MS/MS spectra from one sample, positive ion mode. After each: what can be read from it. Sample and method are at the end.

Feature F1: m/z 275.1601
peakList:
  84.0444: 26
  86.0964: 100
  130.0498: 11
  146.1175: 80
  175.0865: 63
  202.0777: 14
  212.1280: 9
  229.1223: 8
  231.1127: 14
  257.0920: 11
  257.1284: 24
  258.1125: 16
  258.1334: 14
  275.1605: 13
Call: Likely formula C12H22N2O5 ([M+H]+, ion C12H23N2O5+). Retention time: 212 s.
Annotated peaks: 84.0444: C4H6NO+; 86.0964: C5H12N+; 130.0498: C5H8NO3+; 146.1175: C7H16NO2+; 175.0865: C10H11N2O+; 212.1280: C11H18NO3+ (CH5NO2 lost); 258.1334: C12H20NO5+ (NH3 lost); 275.1605: precursor

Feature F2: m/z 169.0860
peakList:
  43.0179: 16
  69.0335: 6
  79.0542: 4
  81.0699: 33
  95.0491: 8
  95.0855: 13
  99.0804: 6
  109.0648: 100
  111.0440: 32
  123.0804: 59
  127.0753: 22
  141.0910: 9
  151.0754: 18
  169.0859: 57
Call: Ion formula C9H13O3+; adduct and structure open. Retention time: 213 s.
Annotated peaks: 43.0179: C2H3O+; 69.0335: C4H5O+; 79.0542: C6H7+ (C3H6O3 lost); 81.0699: C6H9+ (C3H4O3 lost); 95.0491: C6H7O+ (C3H6O2 lost); 95.0855: C7H11+ (C2H2O3 lost); 99.0804: C6H11O+ (C3H2O2 lost); 109.0648: C7H9O+ (C2H4O2 lost); 111.0440: C6H7O2+ (C3H6O lost); 127.0753: C7H11O2+ (C2H2O lost); 141.0910: C8H13O2+ (CO lost); 151.0754: C9H11O2+ (H2O lost); 169.0859: precursor

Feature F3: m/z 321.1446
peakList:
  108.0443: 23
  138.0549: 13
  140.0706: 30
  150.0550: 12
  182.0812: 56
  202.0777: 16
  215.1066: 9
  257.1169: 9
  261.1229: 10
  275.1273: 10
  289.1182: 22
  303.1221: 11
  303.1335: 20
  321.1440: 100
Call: Ion formula C16H21N2O5+; adduct and structure open. Retention time: 216 s.
Annotated peaks: 108.0443: C6H6NO+; 138.0549: C7H8NO2+; 140.0706: C7H10NO2+; 150.0550: C8H8NO2+; 182.0812: C9H12NO3+; 215.1066: C14H15O2+; 261.1229: C14H17N2O3+ (C2H4O2 lost); 289.1182: C15H17N2O4+ (CH4O lost); 303.1335: C16H19N2O4+ (H2O lost); 321.1440: precursor

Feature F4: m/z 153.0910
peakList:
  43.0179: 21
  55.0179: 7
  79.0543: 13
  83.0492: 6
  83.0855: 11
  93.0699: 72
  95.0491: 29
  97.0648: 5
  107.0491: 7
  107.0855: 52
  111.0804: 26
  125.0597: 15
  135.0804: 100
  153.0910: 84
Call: Ion formula C9H13O2+; adduct and structure open. Retention time: 218 s.
Annotated peaks: 43.0179: C2H3O+; 55.0179: C3H3O+ (C6H10O lost); 79.0543: C6H7+ (C3H6O2 lost); 83.0492: C5H7O+ (C4H6O lost); 83.0855: C6H11+ (C3H2O2 lost); 93.0699: C7H9+ (C2H4O2 lost); 95.0491: C6H7O+ (C3H6O lost); 97.0648: C6H9O+ (C3H4O lost); 107.0491: C7H7O+ (C2H6O lost); 107.0855: C8H11+ (CH2O2 lost); 111.0804: C7H11O+ (C2H2O lost); 125.0597: C7H9O2+ (C2H4 lost); 135.0804: C9H11O+ (H2O lost); 153.0910: precursor

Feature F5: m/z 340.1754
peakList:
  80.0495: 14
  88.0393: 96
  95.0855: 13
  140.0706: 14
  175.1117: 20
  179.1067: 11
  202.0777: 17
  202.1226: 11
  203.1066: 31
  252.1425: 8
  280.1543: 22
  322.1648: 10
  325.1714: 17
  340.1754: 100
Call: Likely formula C17H25NO6 ([M+H]+, ion C17H26NO6+). Retention time: 222 s.
Annotated peaks: 80.0495: C5H6N+; 88.0393: C3H6NO2+; 95.0855: C7H11+; 140.0706: C7H10NO2+; 175.1117: C12H15O+; 179.1067: C11H15O2+; 202.1226: C13H16NO+; 203.1066: C13H15O2+; 280.1543: C15H22NO4+ (C2H4O2 lost); 322.1648: C17H24NO5+ (H2O lost); 340.1754: precursor

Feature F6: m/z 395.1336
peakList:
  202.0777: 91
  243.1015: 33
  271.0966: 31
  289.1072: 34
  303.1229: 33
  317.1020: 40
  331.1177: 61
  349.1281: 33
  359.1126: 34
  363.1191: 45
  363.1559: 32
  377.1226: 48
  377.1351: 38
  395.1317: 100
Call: Ion formula C19H23O9+; adduct and structure open. Retention time: 222 s.
Annotated peaks: 243.1015: C15H15O3+; 271.0966: C16H15O4+; 289.1072: C16H17O5+; 303.1229: C17H19O5+ (C2H4O4 lost); 317.1020: C17H17O6+ (C2H6O3 lost); 331.1177: C18H19O6+ (CH2O2 + H2O lost); 349.1281: C18H21O7+ (CH2O2 lost); 359.1126: C19H19O7+ (2 H2O lost); 377.1226: C19H21O8+ (H2O lost); 395.1317: precursor

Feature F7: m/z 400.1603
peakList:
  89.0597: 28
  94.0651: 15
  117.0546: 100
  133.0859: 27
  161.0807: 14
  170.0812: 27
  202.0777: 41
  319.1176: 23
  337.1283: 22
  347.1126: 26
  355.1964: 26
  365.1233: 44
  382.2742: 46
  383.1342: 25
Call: Ion formula C18H26NO9+; adduct and structure open. Retention time: 223 s.
Annotated peaks: 89.0597: C4H9O2+; 117.0546: C5H9O3+; 133.0859: C6H13O3+; 161.0807: C7H13O4+; 170.0812: C8H12NO3+; 319.1176: C17H19O6+ (CH7NO3 lost); 337.1283: C17H21O7+ (CH5NO2 lost); 347.1126: C18H19O7+ (2 H2O + NH3 lost); 365.1233: C18H21O8+ (H2O + NH3 lost); 383.1342: C18H23O9+ (NH3 lost)

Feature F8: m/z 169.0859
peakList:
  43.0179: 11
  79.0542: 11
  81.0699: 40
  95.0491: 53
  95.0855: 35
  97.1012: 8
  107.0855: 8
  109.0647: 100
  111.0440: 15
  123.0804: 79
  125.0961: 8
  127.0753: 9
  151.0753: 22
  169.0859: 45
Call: Ion formula C9H13O3+; adduct and structure open. Retention time: 225 s.
Annotated peaks: 43.0179: C2H3O+; 79.0542: C6H7+ (C3H6O3 lost); 81.0699: C6H9+ (C3H4O3 lost); 95.0491: C6H7O+ (C3H6O2 lost); 95.0855: C7H11+ (C2H2O3 lost); 97.1012: C7H13+ (C2O3 lost); 107.0855: C8H11+ (CH2O3 lost); 109.0647: C7H9O+ (C2H4O2 lost); 111.0440: C6H7O2+ (C3H6O lost); 125.0961: C8H13O+ (CO2 lost); 127.0753: C7H11O2+ (C2H2O lost); 151.0753: C9H11O2+ (H2O lost); 169.0859: precursor

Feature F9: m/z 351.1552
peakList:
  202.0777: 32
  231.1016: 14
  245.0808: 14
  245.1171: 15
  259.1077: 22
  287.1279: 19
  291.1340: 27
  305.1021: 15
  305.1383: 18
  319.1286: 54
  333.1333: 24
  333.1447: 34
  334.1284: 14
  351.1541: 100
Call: Ion formula C17H23N2O6+; adduct and structure open. Retention time: 226 s.
Annotated peaks: 231.1016: C14H15O3+; 245.0808: C14H13O4+; 245.1171: C15H17O3+; 259.1077: C14H15N2O3+ (C3H8O3 lost); 291.1340: C15H19N2O4+ (C2H4O2 lost); 305.1021: C16H17O6+ (CH6N2 lost); 319.1286: C16H19N2O5+ (CH4O lost); 333.1447: C17H21N2O5+ (H2O lost); 334.1284: C17H20NO6+ (NH3 lost); 351.1541: precursor

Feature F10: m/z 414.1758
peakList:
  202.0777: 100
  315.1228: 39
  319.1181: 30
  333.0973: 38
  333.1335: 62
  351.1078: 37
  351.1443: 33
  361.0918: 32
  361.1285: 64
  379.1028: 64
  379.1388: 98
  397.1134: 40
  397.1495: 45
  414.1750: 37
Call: Ion formula C19H28NO9+; adduct and structure open. Retention time: 227 s.
Annotated peaks: 315.1228: C18H19O5+ (CH9NO4 lost); 319.1181: C17H19O6+ (C2H9NO3 lost); 333.0973: C17H17O7+ (C2H11NO2 lost); 333.1335: C18H21O6+ (CH7NO3 lost); 351.1078: C17H19O8+ (C2H9NO lost); 351.1443: C18H23O7+ (CH5NO2 lost); 361.1285: C19H21O7+ (2 H2O + NH3 lost); 379.1388: C19H23O8+ (H2O + NH3 lost); 397.1495: C19H25O9+ (NH3 lost); 414.1750: precursor

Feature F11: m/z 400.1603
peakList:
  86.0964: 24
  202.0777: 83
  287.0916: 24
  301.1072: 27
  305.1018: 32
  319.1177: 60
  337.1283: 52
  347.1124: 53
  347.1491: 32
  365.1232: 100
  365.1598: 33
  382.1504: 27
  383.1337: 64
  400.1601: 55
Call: Ion formula C18H26NO9+; adduct and structure open. Retention time: 230 s.
Annotated peaks: 287.0916: C16H15O5+; 301.1072: C17H17O5+ (CH9NO4 lost); 305.1018: C16H17O6+ (C2H9NO3 lost); 319.1177: C17H19O6+ (CH7NO3 lost); 337.1283: C17H21O7+ (CH5NO2 lost); 347.1124: C18H19O7+ (2 H2O + NH3 lost); 365.1232: C18H21O8+ (H2O + NH3 lost); 382.1504: C18H24NO8+ (H2O lost); 383.1337: C18H23O9+ (NH3 lost); 400.1601: precursor

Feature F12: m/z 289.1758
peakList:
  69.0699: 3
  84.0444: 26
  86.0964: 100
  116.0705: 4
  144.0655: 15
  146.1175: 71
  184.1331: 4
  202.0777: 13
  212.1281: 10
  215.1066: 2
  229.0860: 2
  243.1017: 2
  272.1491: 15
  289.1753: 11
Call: Likely formula C13H24N2O5 ([M+H]+, ion C13H25N2O5+). Likely class: Carboxylic acids and derivatives. Retention time: 232 s.
Annotated peaks: 84.0444: C4H6NO+; 86.0964: C5H12N+; 144.0655: C6H10NO3+; 146.1175: C7H16NO2+; 212.1281: C11H18NO3+ (C2H7NO2 lost); 272.1491: C13H22NO5+ (NH3 lost); 289.1753: precursor
Possible structures for C13H24N2O5 [M+H]+ (probability): COC(=O)C(N)CCC(=O)NC(CC(C)C)C(=O)OC (in silico), p=0.13; none of these, p=0.87

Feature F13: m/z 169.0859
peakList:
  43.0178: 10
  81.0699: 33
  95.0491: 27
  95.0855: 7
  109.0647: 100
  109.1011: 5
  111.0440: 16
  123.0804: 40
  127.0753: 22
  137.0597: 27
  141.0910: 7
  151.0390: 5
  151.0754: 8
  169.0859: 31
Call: Ion formula C9H13O3+; adduct and structure open. Retention time: 233 s.
Annotated peaks: 43.0178: C2H3O+; 81.0699: C6H9+ (C3H4O3 lost); 95.0491: C6H7O+ (C3H6O2 lost); 95.0855: C7H11+ (C2H2O3 lost); 109.0647: C7H9O+ (C2H4O2 lost); 111.0440: C6H7O2+ (C3H6O lost); 127.0753: C7H11O2+ (C2H2O lost); 137.0597: C8H9O2+ (CH4O lost); 141.0910: C8H13O2+ (CO lost); 151.0754: C9H11O2+ (H2O lost); 169.0859: precursor

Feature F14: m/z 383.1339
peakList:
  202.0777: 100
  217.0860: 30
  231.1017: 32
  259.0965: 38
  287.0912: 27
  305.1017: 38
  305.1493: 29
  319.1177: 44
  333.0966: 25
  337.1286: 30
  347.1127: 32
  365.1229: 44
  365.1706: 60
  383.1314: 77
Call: Likely formula C18H22O9 ([M+H]+, ion C18H23O9+). Retention time: 235 s.
Annotated peaks: 217.0860: C13H13O3+; 231.1017: C14H15O3+; 259.0965: C15H15O4+; 287.0912: C16H15O5+ (C2H8O4 lost); 305.1017: C16H17O6+ (C2H6O3 lost); 319.1177: C17H19O6+ (CH2O2 + H2O lost); 333.0966: C17H17O7+ (CH6O2 lost); 337.1286: C17H21O7+ (CH2O2 lost); 347.1127: C18H19O7+ (2 H2O lost); 365.1229: C18H21O8+ (H2O lost); 383.1314: precursor

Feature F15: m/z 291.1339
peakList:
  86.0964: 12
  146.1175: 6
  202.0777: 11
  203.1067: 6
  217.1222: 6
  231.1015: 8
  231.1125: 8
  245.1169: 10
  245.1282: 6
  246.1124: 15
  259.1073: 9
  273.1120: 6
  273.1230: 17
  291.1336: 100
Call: Ion formula C15H19N2O4+; adduct and structure open. Retention time: 236 s.
Annotated peaks: 86.0964: C5H12N+; 203.1067: C13H15O2+ (C2H4N2O2 lost); 217.1222: C14H17O2+ (CH2N2O2 lost); 231.1015: C14H15O3+ (CH4N2O lost); 231.1125: C13H15N2O2+ (C2H4O2 lost); 245.1282: C14H17N2O2+ (CH2O2 lost); 246.1124: C14H16NO3+ (CH3NO lost); 259.1073: C14H15N2O3+ (CH4O lost); 273.1230: C15H17N2O3+ (H2O lost); 291.1336: precursor

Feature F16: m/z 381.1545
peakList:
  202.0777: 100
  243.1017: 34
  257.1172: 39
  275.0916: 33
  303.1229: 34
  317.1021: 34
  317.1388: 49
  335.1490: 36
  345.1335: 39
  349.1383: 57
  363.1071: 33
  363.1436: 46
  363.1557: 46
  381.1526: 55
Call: Likely formula C19H24O8 ([M+H]+, ion C19H25O8+). Retention time: 237 s.
Annotated peaks: 243.1017: C15H15O3+; 257.1172: C16H17O3+; 275.0916: C15H15O5+; 303.1229: C17H19O5+ (C2H6O3 lost); 317.1021: C17H17O6+ (C2H8O2 lost); 317.1388: C18H21O5+ (CH2O2 + H2O lost); 335.1490: C18H23O6+ (CH2O2 lost); 345.1335: C19H21O6+ (2 H2O lost); 363.1436: C19H23O7+ (H2O lost); 381.1526: precursor

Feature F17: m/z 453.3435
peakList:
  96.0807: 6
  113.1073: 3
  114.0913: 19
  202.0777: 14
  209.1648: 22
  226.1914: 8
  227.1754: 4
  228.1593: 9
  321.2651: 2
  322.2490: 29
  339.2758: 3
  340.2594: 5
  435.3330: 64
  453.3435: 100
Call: Ion formula C24H45N4O4+; adduct and structure open. Retention time: 238 s.
Annotated peaks: 96.0807: C6H10N+; 113.1073: C6H13N2+; 114.0913: C6H12NO+; 209.1648: C12H21N2O+; 226.1914: C12H24N3O+; 227.1754: C12H23N2O2+; 228.1593: C12H22NO3+; 322.2490: C18H32N3O2+; 339.2758: C18H35N4O2+; 340.2594: C18H34N3O3+; 435.3330: C24H43N4O3+ (H2O lost); 453.3435: precursor

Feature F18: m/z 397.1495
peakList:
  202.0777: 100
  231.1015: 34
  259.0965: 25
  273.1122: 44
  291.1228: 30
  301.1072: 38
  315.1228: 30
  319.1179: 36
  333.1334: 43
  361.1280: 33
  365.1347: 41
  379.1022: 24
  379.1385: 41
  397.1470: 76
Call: Likely formula C19H24O9 ([M+H]+, ion C19H25O9+). Retention time: 240 s.
Annotated peaks: 231.1015: C14H15O3+; 259.0965: C15H15O4+; 273.1122: C16H17O4+; 291.1228: C16H19O5+; 301.1072: C17H17O5+ (C2H8O4 lost); 315.1228: C18H19O5+ (CH6O4 lost); 319.1179: C17H19O6+ (C2H6O3 lost); 333.1334: C18H21O6+ (CH2O2 + H2O lost); 361.1280: C19H21O7+ (2 H2O lost); 379.1385: C19H23O8+ (H2O lost); 397.1470: precursor

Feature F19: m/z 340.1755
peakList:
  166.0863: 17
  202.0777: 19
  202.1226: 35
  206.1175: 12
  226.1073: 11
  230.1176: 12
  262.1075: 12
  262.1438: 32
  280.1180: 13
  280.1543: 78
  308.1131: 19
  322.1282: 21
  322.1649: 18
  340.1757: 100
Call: Ion formula C17H26NO6+; adduct and structure open. Retention time: 241 s.
Annotated peaks: 166.0863: C9H12NO2+; 202.1226: C13H16NO+; 206.1175: C12H16NO2+; 226.1073: C11H16NO4+; 230.1176: C14H16NO2+; 262.1075: C14H16NO4+ (C3H10O2 lost); 262.1438: C15H20NO3+ (C2H6O3 lost); 280.1180: C14H18NO5+ (C3H8O lost); 280.1543: C15H22NO4+ (C2H4O2 lost); 322.1649: C17H24NO5+ (H2O lost); 340.1757: precursor

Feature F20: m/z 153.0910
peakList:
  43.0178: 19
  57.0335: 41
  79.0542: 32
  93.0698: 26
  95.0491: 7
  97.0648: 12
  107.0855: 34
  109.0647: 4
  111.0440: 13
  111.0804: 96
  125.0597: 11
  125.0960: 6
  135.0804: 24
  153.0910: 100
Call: Ion formula C9H13O2+; adduct and structure open. Retention time: 242 s.
Annotated peaks: 43.0178: C2H3O+; 57.0335: C3H5O+ (C6H8O lost); 79.0542: C6H7+ (C3H6O2 lost); 93.0698: C7H9+ (C2H4O2 lost); 95.0491: C6H7O+ (C3H6O lost); 97.0648: C6H9O+ (C3H4O lost); 107.0855: C8H11+ (CH2O2 lost); 109.0647: C7H9O+ (C2H4O lost); 111.0440: C6H7O2+ (C3H6 lost); 111.0804: C7H11O+ (C2H2O lost); 125.0597: C7H9O2+ (C2H4 lost); 125.0960: C8H13O+ (CO lost); 135.0804: C9H11O+ (H2O lost); 153.0910: precursor

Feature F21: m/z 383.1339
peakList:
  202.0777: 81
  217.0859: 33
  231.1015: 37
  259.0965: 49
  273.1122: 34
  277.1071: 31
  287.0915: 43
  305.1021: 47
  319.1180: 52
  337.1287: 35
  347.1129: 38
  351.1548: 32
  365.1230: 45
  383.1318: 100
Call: Ion formula C18H23O9+; adduct and structure open. Retention time: 242 s.
Annotated peaks: 217.0859: C13H13O3+; 231.1015: C14H15O3+; 259.0965: C15H15O4+; 273.1122: C16H17O4+; 277.1071: C15H17O5+; 287.0915: C16H15O5+ (C2H8O4 lost); 305.1021: C16H17O6+ (C2H6O3 lost); 319.1180: C17H19O6+ (CH2O2 + H2O lost); 337.1287: C17H21O7+ (CH2O2 lost); 347.1129: C18H19O7+ (2 H2O lost); 365.1230: C18H21O8+ (H2O lost); 383.1318: precursor

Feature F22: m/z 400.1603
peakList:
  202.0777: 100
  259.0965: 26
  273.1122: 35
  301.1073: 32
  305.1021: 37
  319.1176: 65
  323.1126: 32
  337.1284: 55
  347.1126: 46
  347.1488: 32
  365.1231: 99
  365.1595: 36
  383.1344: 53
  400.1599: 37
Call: Ion formula C18H26NO9+; adduct and structure open. Retention time: 243 s.
Annotated peaks: 259.0965: C15H15O4+; 273.1122: C16H17O4+; 301.1073: C17H17O5+ (CH9NO4 lost); 305.1021: C16H17O6+ (C2H9NO3 lost); 319.1176: C17H19O6+ (CH7NO3 lost); 323.1126: C16H19O7+ (C2H7NO2 lost); 337.1284: C17H21O7+ (CH5NO2 lost); 347.1126: C18H19O7+ (2 H2O + NH3 lost); 365.1231: C18H21O8+ (H2O + NH3 lost); 383.1344: C18H23O9+ (NH3 lost); 400.1599: precursor

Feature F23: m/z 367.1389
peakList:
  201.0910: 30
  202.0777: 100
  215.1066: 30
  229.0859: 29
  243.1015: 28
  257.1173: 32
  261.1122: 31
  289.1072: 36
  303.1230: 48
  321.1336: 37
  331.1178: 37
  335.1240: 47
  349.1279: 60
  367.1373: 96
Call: Ion formula C18H23O8+; adduct and structure open. Retention time: 244 s.
Annotated peaks: 201.0910: C13H13O2+; 215.1066: C14H15O2+; 229.0859: C14H13O3+; 243.1015: C15H15O3+; 257.1173: C16H17O3+; 261.1122: C15H17O4+; 289.1072: C16H17O5+ (C2H6O3 lost); 303.1230: C17H19O5+ (CH2O2 + H2O lost); 321.1336: C17H21O6+ (CH2O2 lost); 331.1178: C18H19O6+ (2 H2O lost); 349.1279: C18H21O7+ (H2O lost); 367.1373: precursor

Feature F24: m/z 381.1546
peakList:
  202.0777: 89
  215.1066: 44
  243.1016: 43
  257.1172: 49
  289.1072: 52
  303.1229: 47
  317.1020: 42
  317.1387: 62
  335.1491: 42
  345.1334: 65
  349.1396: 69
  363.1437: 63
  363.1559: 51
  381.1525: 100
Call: Likely formula C19H24O8 ([M+H]+, ion C19H25O8+). Retention time: 247 s.
Annotated peaks: 215.1066: C14H15O2+; 243.1016: C15H15O3+; 257.1172: C16H17O3+; 289.1072: C16H17O5+ (C3H8O3 lost); 303.1229: C17H19O5+ (C2H6O3 lost); 317.1020: C17H17O6+ (C2H8O2 lost); 317.1387: C18H21O5+ (CH2O2 + H2O lost); 335.1491: C18H23O6+ (CH2O2 lost); 345.1334: C19H21O6+ (2 H2O lost); 363.1437: C19H23O7+ (H2O lost); 381.1525: precursor

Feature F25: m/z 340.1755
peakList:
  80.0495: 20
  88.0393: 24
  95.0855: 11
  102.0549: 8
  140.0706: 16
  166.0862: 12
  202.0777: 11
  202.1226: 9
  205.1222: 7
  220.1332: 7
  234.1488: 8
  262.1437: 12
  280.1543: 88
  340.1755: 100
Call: Likely formula C17H25NO6 ([M+H]+, ion C17H26NO6+). Retention time: 247 s.
Annotated peaks: 80.0495: C5H6N+; 88.0393: C3H6NO2+; 95.0855: C7H11+; 102.0549: C4H8NO2+; 140.0706: C7H10NO2+; 166.0862: C9H12NO2+; 202.1226: C13H16NO+; 205.1222: C13H17O2+; 220.1332: C13H18NO2+; 234.1488: C14H20NO2+; 262.1437: C15H20NO3+ (C2H6O3 lost); 280.1543: C15H22NO4+ (C2H4O2 lost); 340.1755: precursor

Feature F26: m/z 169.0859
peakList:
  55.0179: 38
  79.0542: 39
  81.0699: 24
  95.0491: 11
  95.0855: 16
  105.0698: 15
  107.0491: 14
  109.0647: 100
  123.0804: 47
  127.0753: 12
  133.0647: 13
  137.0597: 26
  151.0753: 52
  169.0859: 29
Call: Ion formula C9H13O3+; adduct and structure open. Retention time: 250 s.
Annotated peaks: 55.0179: C3H3O+; 79.0542: C6H7+ (C3H6O3 lost); 81.0699: C6H9+ (C3H4O3 lost); 95.0491: C6H7O+ (C3H6O2 lost); 95.0855: C7H11+ (C2H2O3 lost); 105.0698: C8H9+ (CH2O2 + H2O lost); 107.0491: C7H7O+ (C2H6O2 lost); 109.0647: C7H9O+ (C2H4O2 lost); 127.0753: C7H11O2+ (C2H2O lost); 133.0647: C9H9O+ (2 H2O lost); 137.0597: C8H9O2+ (CH4O lost); 151.0753: C9H11O2+ (H2O lost); 169.0859: precursor

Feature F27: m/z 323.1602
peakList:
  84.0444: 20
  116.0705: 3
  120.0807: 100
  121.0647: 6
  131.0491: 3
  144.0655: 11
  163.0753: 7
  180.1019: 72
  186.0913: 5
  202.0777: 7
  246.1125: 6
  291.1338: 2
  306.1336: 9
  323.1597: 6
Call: Ion formula C16H23N2O5+; adduct and structure open. Retention time: 251 s.
Annotated peaks: 84.0444: C4H6NO+; 120.0807: C8H10N+; 121.0647: C8H9O+; 144.0655: C6H10NO3+; 163.0753: C10H11O2+; 180.1019: C10H14NO2+; 186.0913: C12H12NO+; 246.1125: C14H16NO3+ (C2H7NO2 lost); 306.1336: C16H20NO5+ (NH3 lost); 323.1597: precursor

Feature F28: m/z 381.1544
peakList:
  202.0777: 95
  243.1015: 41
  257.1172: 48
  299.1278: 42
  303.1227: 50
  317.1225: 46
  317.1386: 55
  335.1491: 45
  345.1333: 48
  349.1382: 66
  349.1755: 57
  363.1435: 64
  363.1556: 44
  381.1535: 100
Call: Likely formula C19H24O8 ([M+H]+, ion C19H25O8+). Retention time: 253 s.
Annotated peaks: 243.1015: C15H15O3+; 257.1172: C16H17O3+; 299.1278: C18H19O4+ (CH6O4 lost); 303.1227: C17H19O5+ (C2H6O3 lost); 317.1225: C14H21O8+ (C5H4 lost); 317.1386: C18H21O5+ (CH2O2 + H2O lost); 335.1491: C18H23O6+ (CH2O2 lost); 345.1333: C19H21O6+ (2 H2O lost); 363.1435: C19H23O7+ (H2O lost); 381.1535: precursor

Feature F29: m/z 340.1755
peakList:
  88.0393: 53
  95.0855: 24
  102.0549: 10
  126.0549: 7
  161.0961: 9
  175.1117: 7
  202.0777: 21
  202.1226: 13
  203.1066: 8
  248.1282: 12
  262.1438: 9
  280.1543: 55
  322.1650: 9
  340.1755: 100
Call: Likely formula C17H25NO6 ([M+H]+, ion C17H26NO6+). Retention time: 254 s.
Annotated peaks: 88.0393: C3H6NO2+; 95.0855: C7H11+; 102.0549: C4H8NO2+; 126.0549: C6H8NO2+; 161.0961: C11H13O+; 175.1117: C12H15O+; 202.1226: C13H16NO+; 203.1066: C13H15O2+; 248.1282: C14H18NO3+ (C3H8O3 lost); 262.1438: C15H20NO3+ (C2H6O3 lost); 280.1543: C15H22NO4+ (C2H4O2 lost); 322.1650: C17H24NO5+ (H2O lost); 340.1755: precursor

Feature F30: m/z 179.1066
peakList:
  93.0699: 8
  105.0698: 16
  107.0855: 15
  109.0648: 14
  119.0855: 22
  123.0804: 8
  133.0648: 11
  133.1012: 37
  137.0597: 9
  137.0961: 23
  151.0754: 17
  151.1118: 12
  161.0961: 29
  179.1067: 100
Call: Ion formula C11H15O2+; adduct and structure open. Retention time: 257 s.
Annotated peaks: 93.0699: C7H9+ (C4H6O2 lost); 105.0698: C8H9+ (C3H6O2 lost); 107.0855: C8H11+ (C3H4O2 lost); 109.0648: C7H9O+ (C4H6O lost); 119.0855: C9H11+ (C2H4O2 lost); 133.0648: C9H9O+ (C2H6O lost); 133.1012: C10H13+ (CH2O2 lost); 137.0597: C8H9O2+ (C3H6 lost); 137.0961: C9H13O+ (C2H2O lost); 151.0754: C9H11O2+ (C2H4 lost); 151.1118: C10H15O+ (CO lost); 161.0961: C11H13O+ (H2O lost); 179.1067: precursor

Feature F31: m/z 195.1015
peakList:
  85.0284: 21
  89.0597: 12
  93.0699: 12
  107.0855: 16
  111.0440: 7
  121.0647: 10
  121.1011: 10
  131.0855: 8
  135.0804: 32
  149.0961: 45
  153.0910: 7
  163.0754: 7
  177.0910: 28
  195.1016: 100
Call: Ion formula C11H15O3+; adduct and structure open. Retention time: 258 s.
Annotated peaks: 85.0284: C4H5O2+; 93.0699: C7H9+; 107.0855: C8H11+ (C3H4O3 lost); 111.0440: C6H7O2+ (C5H8O lost); 121.0647: C8H9O+ (C3H6O2 lost); 131.0855: C10H11+ (CH2O2 + H2O lost); 135.0804: C9H11O+ (C2H4O2 lost); 149.0961: C10H13O+ (CH2O2 lost); 153.0910: C9H13O2+ (C2H2O lost); 163.0754: C10H11O2+ (CH4O lost); 177.0910: C11H13O2+ (H2O lost); 195.1016: precursor

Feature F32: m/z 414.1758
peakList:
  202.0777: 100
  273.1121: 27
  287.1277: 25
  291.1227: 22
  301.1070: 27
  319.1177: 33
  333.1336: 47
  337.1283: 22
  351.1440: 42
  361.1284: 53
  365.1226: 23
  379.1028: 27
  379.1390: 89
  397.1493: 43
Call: Likely formula C19H24O9 ([M+NH4]+, ion C19H28NO9+). Retention time: 259 s.
Annotated peaks: 273.1121: C16H17O4+; 287.1277: C17H19O4+; 291.1227: C16H19O5+; 301.1070: C17H17O5+; 319.1177: C17H19O6+ (C2H9NO3 lost); 333.1336: C18H21O6+ (CH7NO3 lost); 337.1283: C17H21O7+ (C2H7NO2 lost); 351.1440: C18H23O7+ (CH5NO2 lost); 361.1284: C19H21O7+ (2 H2O + NH3 lost); 365.1226: C18H21O8+ (CH7NO lost); 379.1390: C19H23O8+ (H2O + NH3 lost); 397.1493: C19H25O9+ (NH3 lost)

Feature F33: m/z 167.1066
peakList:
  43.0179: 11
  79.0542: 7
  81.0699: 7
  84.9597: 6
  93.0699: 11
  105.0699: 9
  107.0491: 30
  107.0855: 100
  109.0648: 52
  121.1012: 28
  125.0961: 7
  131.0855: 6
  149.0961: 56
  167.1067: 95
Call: Ion formula C10H15O2+; adduct and structure open. Retention time: 262 s.
Annotated peaks: 43.0179: C2H3O+; 79.0542: C6H7+ (C4H8O2 lost); 81.0699: C6H9+ (C4H6O2 lost); 93.0699: C7H9+ (C3H6O2 lost); 105.0699: C8H9+ (C2H6O2 lost); 107.0491: C7H7O+ (C3H8O lost); 107.0855: C8H11+ (C2H4O2 lost); 109.0648: C7H9O+ (C3H6O lost); 125.0961: C8H13O+ (C2H2O lost); 131.0855: C10H11+ (2 H2O lost); 149.0961: C10H13O+ (H2O lost); 167.1067: precursor

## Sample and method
Mass spectrometer: Orbitrap Exploris 120
Preparation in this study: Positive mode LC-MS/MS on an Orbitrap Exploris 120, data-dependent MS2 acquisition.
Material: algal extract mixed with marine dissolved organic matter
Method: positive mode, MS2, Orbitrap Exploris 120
Title: DOM Interlab LCMS Study - Lab 19
Tags: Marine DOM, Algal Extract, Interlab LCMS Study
